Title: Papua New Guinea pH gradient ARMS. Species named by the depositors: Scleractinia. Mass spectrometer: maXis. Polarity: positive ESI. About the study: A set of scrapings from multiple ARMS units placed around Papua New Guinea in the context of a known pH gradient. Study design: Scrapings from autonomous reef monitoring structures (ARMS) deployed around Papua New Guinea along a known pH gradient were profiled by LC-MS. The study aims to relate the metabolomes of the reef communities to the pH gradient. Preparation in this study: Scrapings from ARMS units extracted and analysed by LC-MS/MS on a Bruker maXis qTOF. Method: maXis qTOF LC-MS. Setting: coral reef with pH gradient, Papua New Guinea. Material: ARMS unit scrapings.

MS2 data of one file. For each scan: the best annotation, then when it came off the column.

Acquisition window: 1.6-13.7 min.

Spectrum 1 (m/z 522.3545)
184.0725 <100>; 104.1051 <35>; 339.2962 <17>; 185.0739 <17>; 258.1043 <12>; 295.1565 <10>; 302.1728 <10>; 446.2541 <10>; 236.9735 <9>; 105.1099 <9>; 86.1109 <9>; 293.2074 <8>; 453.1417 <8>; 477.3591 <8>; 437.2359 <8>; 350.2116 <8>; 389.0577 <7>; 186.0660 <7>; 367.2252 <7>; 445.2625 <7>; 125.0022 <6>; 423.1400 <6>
Composition C26H53NO7P+; not identified further. Likely class: Glycerophospholipids. tR 6.3 min.

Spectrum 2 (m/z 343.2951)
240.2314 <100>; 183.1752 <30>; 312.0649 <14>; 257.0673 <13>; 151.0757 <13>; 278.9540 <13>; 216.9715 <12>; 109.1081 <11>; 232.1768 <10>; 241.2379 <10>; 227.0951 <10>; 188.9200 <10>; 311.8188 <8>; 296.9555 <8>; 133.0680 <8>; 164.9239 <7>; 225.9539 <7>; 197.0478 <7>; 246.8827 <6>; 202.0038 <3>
Composition C19H39N2O3+; not identified further. Likely class: Carboxylic acids and derivatives. tR 5.1 min.

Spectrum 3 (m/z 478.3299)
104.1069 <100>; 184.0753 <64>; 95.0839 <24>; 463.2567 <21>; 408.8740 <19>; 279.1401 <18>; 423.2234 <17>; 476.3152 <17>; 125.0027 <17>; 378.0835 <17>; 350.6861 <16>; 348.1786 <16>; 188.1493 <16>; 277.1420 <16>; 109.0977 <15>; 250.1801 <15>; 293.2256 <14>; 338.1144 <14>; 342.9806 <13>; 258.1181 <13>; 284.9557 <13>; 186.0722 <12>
Composition C24H49NO6P+; not identified further. Likely class: Glycerophospholipids. tR 5.9 min.

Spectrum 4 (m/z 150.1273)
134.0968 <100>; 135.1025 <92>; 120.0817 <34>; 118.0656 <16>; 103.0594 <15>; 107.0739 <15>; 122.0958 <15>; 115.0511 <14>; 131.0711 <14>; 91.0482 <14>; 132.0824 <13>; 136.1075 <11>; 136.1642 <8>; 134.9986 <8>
Composition C10H16N+; not identified further. Likely class: Pyridines and derivatives. tR 2.8 min.

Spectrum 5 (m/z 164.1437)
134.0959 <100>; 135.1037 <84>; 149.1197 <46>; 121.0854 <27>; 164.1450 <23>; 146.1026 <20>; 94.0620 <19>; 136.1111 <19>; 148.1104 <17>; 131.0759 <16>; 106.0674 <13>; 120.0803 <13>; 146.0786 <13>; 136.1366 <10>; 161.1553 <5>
C11H18N+; most likely C11H17N as [M+H]+. No structure assigned. Likely class: Pyridines and derivatives. tR 11.0 min.

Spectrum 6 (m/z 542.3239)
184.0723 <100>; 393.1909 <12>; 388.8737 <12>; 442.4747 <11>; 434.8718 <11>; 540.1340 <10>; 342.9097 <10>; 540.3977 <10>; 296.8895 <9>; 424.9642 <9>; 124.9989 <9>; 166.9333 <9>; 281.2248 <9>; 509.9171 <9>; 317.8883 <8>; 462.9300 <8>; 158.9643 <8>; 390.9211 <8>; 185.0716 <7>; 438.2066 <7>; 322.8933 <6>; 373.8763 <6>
Composition C28H49NO7P+; not identified further. Likely class: Glycerophospholipids. tR 5.8 min.

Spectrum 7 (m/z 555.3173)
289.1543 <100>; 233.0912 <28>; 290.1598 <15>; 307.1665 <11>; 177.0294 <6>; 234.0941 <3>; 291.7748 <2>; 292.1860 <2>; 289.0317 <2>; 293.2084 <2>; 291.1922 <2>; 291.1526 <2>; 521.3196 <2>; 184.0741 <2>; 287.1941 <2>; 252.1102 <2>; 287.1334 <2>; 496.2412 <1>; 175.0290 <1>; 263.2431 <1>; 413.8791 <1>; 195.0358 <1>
Composition C24H54NaO8P2+; not identified further. Likely class: Organic phosphoric acids and derivatives. tR 6.2 min.

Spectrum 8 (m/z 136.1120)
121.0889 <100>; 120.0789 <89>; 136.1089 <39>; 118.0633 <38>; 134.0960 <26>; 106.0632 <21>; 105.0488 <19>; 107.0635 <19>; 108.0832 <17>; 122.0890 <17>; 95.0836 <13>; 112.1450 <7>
Composition C9H14N+; not identified further. tR 8.1 min.
